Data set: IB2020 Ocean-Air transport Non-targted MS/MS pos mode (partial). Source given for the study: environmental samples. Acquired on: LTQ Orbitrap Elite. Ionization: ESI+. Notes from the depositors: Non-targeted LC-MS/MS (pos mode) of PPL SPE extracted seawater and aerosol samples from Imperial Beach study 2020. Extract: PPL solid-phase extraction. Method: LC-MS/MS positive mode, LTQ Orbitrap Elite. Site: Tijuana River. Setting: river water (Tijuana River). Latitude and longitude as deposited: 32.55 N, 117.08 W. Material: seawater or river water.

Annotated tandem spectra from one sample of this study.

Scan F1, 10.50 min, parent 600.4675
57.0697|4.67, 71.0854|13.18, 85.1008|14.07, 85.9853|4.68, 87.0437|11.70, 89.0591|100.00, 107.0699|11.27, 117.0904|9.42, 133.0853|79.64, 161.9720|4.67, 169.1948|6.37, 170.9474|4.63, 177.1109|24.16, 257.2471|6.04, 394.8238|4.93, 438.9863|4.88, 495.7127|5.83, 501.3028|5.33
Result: Formula C30H62O10, ion [M+NH4]+. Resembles Polidocanol (CCCCCCCCCCCCOCCOCCOCCOCCOCCOCCOCCOCCOCCO) but not peak for peak; possibly an isomer. Branching and double-bond position are not determined by this spectrum. Belongs to Organic oxygen compounds / Organooxygen compounds.
Peaks: 57.0697 = C4H9+; 71.0854 = C5H11+; 85.1008 = C6H13+; 89.0591 = C4H9O2+; 117.0904 = C6H13O2+; 133.0853 = C6H13O3+; 177.1109 = C8H17O4+; 257.2471 = C16H33O2+

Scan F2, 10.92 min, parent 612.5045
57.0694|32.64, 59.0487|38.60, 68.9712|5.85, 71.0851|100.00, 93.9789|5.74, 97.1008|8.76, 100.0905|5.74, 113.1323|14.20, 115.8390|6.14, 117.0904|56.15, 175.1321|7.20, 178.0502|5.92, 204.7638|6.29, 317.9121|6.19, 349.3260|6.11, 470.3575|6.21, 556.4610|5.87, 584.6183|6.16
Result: C32H70NO9+; most likely C32H66O9 as [M+NH4]+. No structure assigned. Class: Organooxygen compounds.
Possible structures for C32H66O9 [M+NH4]+ (probability): CCCCCCCCOCC(C)OCC(C)OCC(C)OCC(C)OCC(C)OCC(C)OCC(C)OCC(C)O (in silico), p=0.11; CCCCC(CC)COCC(C)OCC(C)OCC(C)OCC(C)OCC(C)OCC(C)OCC(C)OCC(C)O (in silico), p=0.05; something else, p=0.84
Peaks: 57.0694 = C4H9+; 59.0487 = C3H7O+; 71.0851 = C5H11+; 97.1008 = C7H13+; 113.1323 = C8H17+; 117.0904 = C6H13O2+; 175.1321 = C9H19O3+

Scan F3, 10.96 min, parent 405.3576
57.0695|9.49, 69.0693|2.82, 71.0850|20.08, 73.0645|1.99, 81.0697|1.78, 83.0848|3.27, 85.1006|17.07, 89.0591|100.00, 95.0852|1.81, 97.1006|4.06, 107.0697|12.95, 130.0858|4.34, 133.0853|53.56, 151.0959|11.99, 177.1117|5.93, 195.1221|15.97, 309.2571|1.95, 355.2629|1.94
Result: C23H49O5+; most likely C23H48O5 as [M+H]+. No structure assigned. Class: Organooxygen compounds.
Possible structures for C23H48O5 [M+H]+ (probability): 2-[2-[2-(2-pentadecoxyethoxy)ethoxy]ethoxy]ethanol, CCCCCCCCCCCCCCCOCCOCCOCCOCCO, p=0.30; CC(C)CCCC(C)CCCC(C)CCOCCOCCOCCOCCO, p=0.04; something else, p=0.66
Peaks: 57.0695 = C4H9+; 71.0850 = C5H11+; 85.1006 = C6H13+; 97.1006 = C7H13+; 107.0697 = C4H11O3+; 151.0959 = C6H15O4+; 195.1221 = C8H19O5+

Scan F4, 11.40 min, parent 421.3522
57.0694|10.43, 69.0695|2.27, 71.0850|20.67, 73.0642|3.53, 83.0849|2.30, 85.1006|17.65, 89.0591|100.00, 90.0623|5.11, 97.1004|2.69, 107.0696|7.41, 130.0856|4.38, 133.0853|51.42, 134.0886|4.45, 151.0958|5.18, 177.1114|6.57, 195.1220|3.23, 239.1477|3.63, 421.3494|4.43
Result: C23H49O6+; most likely C23H48O6 as [M+H]+. No structure assigned. Class: Organooxygen compounds.
Possible structures for C23H48O6 [M+H]+ (probability): 2-[2-[2-[2-(2-tridecoxyethoxy)ethoxy]ethoxy]ethoxy]ethanol, CCCCCCCCCCCCCOCCOCCOCCOCCOCCO, p=0.30; something else, p=0.70
Peaks: 57.0694 = C4H9+; 71.0850 = C5H11+; 85.1006 = C6H13+; 107.0696 = C4H11O3+; 151.0958 = C6H15O4+; 421.3494 = C23H49O6+ precursor

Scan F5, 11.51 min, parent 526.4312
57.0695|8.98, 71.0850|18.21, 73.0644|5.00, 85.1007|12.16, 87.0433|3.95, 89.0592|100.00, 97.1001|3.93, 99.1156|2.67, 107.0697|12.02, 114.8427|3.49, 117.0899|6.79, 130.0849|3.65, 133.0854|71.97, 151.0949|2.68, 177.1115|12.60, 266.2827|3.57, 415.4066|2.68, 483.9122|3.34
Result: C27H60NO8+; most likely C27H56O8 as [M+NH4]+. No structure assigned. Class: Organooxygen compounds.
Possible structures for C27H56O8 [M+NH4]+ (probability): CCCCCCCCCCCCCOCCOCCOCCOCCOCCOCCOCCO, p=0.52; CC(C)CCCCCCCCCCOCCOCCOCCOCCOCCOCCOCCO, p=0.04; something else, p=0.44
Peaks: 57.0695 = C4H9+; 71.0850 = C5H11+; 73.0644 = C4H9O+; 85.1007 = C6H13+; 107.0697 = C4H11O3+; 117.0899 = C6H13O2+

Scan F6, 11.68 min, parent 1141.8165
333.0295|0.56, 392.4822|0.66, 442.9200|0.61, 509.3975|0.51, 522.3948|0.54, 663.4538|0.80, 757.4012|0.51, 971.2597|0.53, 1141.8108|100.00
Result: No annotation.

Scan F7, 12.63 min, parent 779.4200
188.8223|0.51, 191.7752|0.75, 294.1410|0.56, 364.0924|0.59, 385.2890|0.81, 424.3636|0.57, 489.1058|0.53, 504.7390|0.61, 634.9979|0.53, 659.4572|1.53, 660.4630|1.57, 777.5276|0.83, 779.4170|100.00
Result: No confident match or formula.

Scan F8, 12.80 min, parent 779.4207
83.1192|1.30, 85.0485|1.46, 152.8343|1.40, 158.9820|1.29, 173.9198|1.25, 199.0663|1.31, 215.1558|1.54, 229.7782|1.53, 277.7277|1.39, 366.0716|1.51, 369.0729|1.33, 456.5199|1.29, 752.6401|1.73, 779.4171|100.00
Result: No confident match or formula.

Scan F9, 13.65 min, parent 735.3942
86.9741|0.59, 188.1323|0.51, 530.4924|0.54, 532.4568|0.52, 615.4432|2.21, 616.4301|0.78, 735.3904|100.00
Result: Not annotated.

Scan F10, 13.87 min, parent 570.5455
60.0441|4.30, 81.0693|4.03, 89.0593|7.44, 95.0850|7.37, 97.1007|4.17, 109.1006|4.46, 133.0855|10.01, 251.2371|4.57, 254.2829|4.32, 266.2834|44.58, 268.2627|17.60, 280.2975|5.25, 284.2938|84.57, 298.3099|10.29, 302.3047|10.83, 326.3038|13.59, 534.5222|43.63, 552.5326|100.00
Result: C35H72NO4+; most likely C35H71NO4 as [M+H]+. No structure assigned.
Peaks: 60.0441 = C2H6NO+; 81.0693 = C6H9+; 95.0850 = C7H11+; 97.1007 = C7H13+; 109.1006 = C8H13+; 254.2829 = C17H36N+; 266.2834 = C18H36N+; 268.2627 = C17H34NO+; 284.2938 = C18H38NO+; 298.3099 = C19H40NO+; 302.3047 = C18H40NO2+; 326.3038 = C20H40NO2+; 534.5222 = C35H68NO2+ (2 H2O lost); 552.5326 = C35H70NO3+ (H2O lost)

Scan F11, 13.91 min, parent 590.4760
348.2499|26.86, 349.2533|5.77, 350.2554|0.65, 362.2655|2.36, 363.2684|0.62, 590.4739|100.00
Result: C34H65NNaO5+; most likely C34H65NO5 as [M+Na]+. No structure assigned. Class: Carboxylic acids and derivatives.
Possible structures for C34H65NO5 [M+Na]+ (probability): CC(C)CCCCCCCCCCCC(=O)OC(CCCCCCCCCCCC(C)C)CC(=O)NCC(=O)O, p=0.30; NAGly 15:0/17:0, CCCCCCCCCCCCCCC(=O)OC(CCCCCCCC)CCCCCCCC(=O)NCC(=O)O, p=0.19; CCCCCCCCCCCCCCC(CC(=O)NCC(=O)O)OC(=O)CCCCCCCCCCCC(C)C, p=0.06; something else, p=0.45
Peaks: 348.2499 = C19H35NNaO3+; 362.2655 = C20H37NNaO3+; 590.4739 = C34H65NNaO5+ precursor

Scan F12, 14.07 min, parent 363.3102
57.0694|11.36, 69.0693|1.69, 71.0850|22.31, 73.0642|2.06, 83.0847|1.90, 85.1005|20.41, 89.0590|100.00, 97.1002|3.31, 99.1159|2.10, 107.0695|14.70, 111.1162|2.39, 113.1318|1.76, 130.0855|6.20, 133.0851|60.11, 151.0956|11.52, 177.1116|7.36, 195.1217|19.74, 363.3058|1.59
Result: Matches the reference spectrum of 3,6,9,12-Tetraoxatetracosan-1-ol. Formula C20H42O5, ion [M+H]+, structure CCCCCCCCCCCCOCCOCCOCCOCCO. The spectrum does not place double bonds or branches.
Peaks: 57.0694 = C4H9+; 69.0693 = C5H9+; 71.0850 = C5H11+; 73.0642 = C4H9O+; 83.0847 = C6H11+; 85.1005 = C6H13+; 97.1002 = C7H13+; 99.1159 = C7H15+; 107.0695 = C4H11O3+; 111.1162 = C8H15+; 113.1318 = C8H17+; 151.0956 = C6H15O4+; 195.1217 = C8H19O5+; 363.3058 = C20H43O5+ precursor

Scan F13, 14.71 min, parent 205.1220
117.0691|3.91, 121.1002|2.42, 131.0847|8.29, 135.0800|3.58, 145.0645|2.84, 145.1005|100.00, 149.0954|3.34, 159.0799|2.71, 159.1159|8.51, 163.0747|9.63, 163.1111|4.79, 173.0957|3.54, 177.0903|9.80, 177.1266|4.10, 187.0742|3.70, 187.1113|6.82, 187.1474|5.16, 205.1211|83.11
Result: The ion is C13H17O2+.
Peaks: 131.0847 = C10H11+ (C3H6O2 lost); 145.1005 = C11H13+ (C2H4O2 lost); 159.1159 = C12H15+ (CH2O2 lost); 163.0747 = C10H11O2+ (C3H6 lost); 163.1111 = C11H15O+ (C2H2O lost); 177.0903 = C11H13O2+ (C2H4 lost); 177.1266 = C12H17O+ (CO lost); 187.1113 = C13H15O+ (H2O lost); 205.1211 = C13H17O2+ precursor

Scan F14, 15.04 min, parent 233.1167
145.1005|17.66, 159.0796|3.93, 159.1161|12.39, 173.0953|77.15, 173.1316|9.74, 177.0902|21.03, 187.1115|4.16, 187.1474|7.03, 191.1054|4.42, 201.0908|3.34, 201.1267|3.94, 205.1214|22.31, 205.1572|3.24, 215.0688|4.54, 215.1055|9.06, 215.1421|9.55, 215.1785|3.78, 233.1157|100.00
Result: The ion is C14H17O3+.
Peaks: 145.1005 = C11H13+ (C3H4O3 lost); 159.0796 = C11H11O+ (C3H6O2 lost); 159.1161 = C12H15+ (C2H2O3 lost); 173.0953 = C12H13O+ (C2H4O2 lost); 177.0902 = C11H13O2+ (C3H4O lost); 187.1115 = C13H15O+ (CH2O2 lost); 191.1054 = C12H15O2+ (C2H2O lost); 201.0908 = C13H13O2+ (CH4O lost); 205.1214 = C13H17O2+ (CO lost); 215.1055 = C14H15O2+ (H2O lost); 233.1157 = C14H17O3+ precursor

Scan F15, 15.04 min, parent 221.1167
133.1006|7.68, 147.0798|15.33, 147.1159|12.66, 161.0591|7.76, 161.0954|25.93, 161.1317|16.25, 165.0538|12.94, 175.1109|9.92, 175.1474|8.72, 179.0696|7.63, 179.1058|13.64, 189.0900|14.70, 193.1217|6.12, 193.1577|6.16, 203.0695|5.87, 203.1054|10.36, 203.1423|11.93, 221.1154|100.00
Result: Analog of Terrecyclic Acid (C=C1C(=O)CC2C3CCC(C(=O)O)C12CC3(C)C); mass difference -28.0313, -C2H4. (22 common, 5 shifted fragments) So [M+H]+ of C13H16O3. The link is tentative.
Peaks: 133.1006 = C10H13+ (C3H4O3 lost); 147.0798 = C10H11O+ (C3H6O2 lost); 147.1159 = C11H15+ (C2H2O3 lost); 161.0954 = C11H13O+ (C2H4O2 lost); 165.0538 = C9H9O3+ (C4H8 lost); 175.1109 = C12H15O+ (CH2O2 lost); 179.0696 = C10H11O3+ (C3H6 lost); 179.1058 = C11H15O2+ (C2H2O lost); 193.1217 = C12H17O2+ (CO lost); 203.1054 = C13H15O2+ (H2O lost); 221.1154 = C13H17O3+ precursor

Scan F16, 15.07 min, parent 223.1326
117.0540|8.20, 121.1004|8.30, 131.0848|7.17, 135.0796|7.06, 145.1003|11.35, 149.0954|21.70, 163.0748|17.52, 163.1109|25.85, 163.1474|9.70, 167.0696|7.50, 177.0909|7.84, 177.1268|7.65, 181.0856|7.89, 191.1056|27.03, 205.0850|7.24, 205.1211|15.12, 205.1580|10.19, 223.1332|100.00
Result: The ion is C13H19O3+.
Peaks: 117.0540 = C5H9O3+; 121.1004 = C9H13+; 131.0848 = C10H11+ (C3H8O3 lost); 135.0796 = C9H11O+ (C4H8O2 lost); 145.1003 = C11H13+ (C2H6O3 lost); 149.0954 = C10H13O+ (C3H6O2 lost); 163.0748 = C10H11O2+ (C3H8O lost); 163.1109 = C11H15O+ (C2H4O2 lost); 167.0696 = C9H11O3+ (C4H8 lost); 177.0909 = C11H13O2+ (C2H6O lost); 177.1268 = C12H17O+ (CH2O2 lost); 181.0856 = C10H13O3+ (C3H6 lost); 191.1056 = C12H15O2+ (CH4O lost); 205.1211 = C13H17O2+ (H2O lost); 223.1332 = C13H19O3+ precursor

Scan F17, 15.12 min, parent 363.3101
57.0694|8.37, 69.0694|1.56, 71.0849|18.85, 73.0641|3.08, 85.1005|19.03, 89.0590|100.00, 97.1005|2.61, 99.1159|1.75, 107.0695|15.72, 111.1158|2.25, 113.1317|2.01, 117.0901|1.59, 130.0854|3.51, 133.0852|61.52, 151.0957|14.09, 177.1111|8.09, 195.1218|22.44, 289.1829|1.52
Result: [M+H]+ of C20H42O5: 3,6,9,12-Tetraoxatetracosan-1-ol, CCCCCCCCCCCCOCCOCCOCCOCCO, or an isomer much like it. Class: Organooxygen compounds.
Possible structures for C20H42O5 [M+H]+ (probability): 3,6,9,12-Tetraoxatetracosan-1-ol, CCCCCCCCCCCCOCCOCCOCCOCCO, p=0.44; something else, p=0.56
Peaks: 57.0694 = C4H9+; 71.0849 = C5H11+; 85.1005 = C6H13+; 107.0695 = C4H11O3+; 151.0957 = C6H15O4+; 195.1218 = C8H19O5+

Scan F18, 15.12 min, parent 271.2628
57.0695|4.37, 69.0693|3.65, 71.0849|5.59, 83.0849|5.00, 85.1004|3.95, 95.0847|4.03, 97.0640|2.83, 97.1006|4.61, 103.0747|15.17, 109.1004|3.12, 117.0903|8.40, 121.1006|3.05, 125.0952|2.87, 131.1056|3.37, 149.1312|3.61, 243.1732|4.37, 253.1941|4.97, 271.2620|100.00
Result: C17H35O2+; most likely C17H34O2 as [M+H]+. No structure assigned.
Peaks: 57.0695 = C4H9+; 69.0693 = C5H9+; 71.0849 = C5H11+; 83.0849 = C6H11+; 85.1004 = C6H13+; 95.0847 = C7H11+; 97.0640 = C6H9O+; 97.1006 = C7H13+; 103.0747 = C5H11O2+; 109.1004 = C8H13+; 117.0903 = C6H13O2+; 121.1006 = C9H13+; 125.0952 = C8H13O+; 131.1056 = C7H15O2+; 149.1312 = C11H17+; 271.2620 = C17H35O2+ precursor

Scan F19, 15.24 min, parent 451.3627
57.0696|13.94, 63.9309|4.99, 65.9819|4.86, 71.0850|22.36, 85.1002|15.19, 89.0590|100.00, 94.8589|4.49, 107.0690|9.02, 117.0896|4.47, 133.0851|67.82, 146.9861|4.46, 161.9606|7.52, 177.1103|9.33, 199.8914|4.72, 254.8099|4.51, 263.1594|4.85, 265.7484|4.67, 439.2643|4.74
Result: C24H51O7+; most likely C24H50O7 as [M+H]+. No structure assigned. Class: Organooxygen compounds.
Possible structures for C24H50O7 [M+H]+ (probability): Hexaethylene glycol monododecyl ether, CCCCCCCCCCCCOCCOCCOCCOCCOCCOCCO, p=0.30; something else, p=0.70
Peaks: 57.0696 = C4H9+; 71.0850 = C5H11+; 85.1002 = C6H13+; 107.0690 = C4H11O3+; 117.0896 = C6H13O2+

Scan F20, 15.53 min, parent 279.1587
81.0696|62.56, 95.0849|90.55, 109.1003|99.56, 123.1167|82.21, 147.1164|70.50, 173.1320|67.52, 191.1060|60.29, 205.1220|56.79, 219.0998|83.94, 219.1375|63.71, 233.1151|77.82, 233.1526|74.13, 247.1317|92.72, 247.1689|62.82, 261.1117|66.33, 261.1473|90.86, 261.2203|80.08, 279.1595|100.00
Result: The ion is C16H23O4+.
Peaks: 81.0696 = C6H9+; 95.0849 = C7H11+; 109.1003 = C8H13+; 123.1167 = C9H15+; 147.1164 = C11H15+; 173.1320 = C13H17+; 191.1060 = C12H15O2+ (C4H8O2 lost); 205.1220 = C13H17O2+ (C3H6O2 lost); 219.0998 = C13H15O3+ (C3H8O lost); 219.1375 = C14H19O2+ (C2H4O2 lost); 233.1526 = C15H21O2+ (CH2O2 lost); 247.1317 = C15H19O3+ (CH4O lost); 261.1473 = C16H21O3+ (H2O lost); 279.1595 = C16H23O4+ precursor

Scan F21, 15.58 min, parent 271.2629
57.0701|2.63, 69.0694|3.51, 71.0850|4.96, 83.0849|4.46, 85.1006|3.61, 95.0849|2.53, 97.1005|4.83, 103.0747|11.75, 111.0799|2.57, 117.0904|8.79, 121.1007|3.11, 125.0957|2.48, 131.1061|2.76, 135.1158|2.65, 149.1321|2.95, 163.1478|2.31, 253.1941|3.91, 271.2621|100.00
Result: C17H35O2+; most likely C17H34O2 as [M+H]+. No structure assigned. Class: Fatty Acyls.
Possible structures for C17H34O2 [M+H]+ (probability): Methyl hexadecanoate, CCCCCCCCCCCCCCCC(=O)OC, p=0.14; something else, p=0.86
Peaks: 57.0701 = C4H9+; 69.0694 = C5H9+; 71.0850 = C5H11+; 83.0849 = C6H11+; 85.1006 = C6H13+; 95.0849 = C7H11+; 97.1005 = C7H13+; 103.0747 = C5H11O2+; 111.0799 = C7H11O+; 117.0904 = C6H13O2+; 121.1007 = C9H13+; 125.0957 = C8H13O+; 131.1061 = C7H15O2+; 135.1158 = C10H15+; 149.1321 = C11H17+; 271.2621 = C17H35O2+ precursor
